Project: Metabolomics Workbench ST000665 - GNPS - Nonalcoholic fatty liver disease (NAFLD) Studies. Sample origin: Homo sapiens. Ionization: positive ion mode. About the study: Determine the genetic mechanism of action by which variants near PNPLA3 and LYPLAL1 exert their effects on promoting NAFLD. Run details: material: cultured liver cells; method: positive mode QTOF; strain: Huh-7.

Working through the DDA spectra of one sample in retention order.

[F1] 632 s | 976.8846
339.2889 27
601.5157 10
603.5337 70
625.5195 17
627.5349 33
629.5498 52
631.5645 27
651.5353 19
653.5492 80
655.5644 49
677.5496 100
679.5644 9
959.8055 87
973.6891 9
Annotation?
No confident match or formula.

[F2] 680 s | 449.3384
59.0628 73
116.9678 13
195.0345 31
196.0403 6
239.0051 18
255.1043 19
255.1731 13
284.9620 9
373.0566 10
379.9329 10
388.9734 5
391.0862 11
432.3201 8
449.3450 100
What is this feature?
Not annotated.
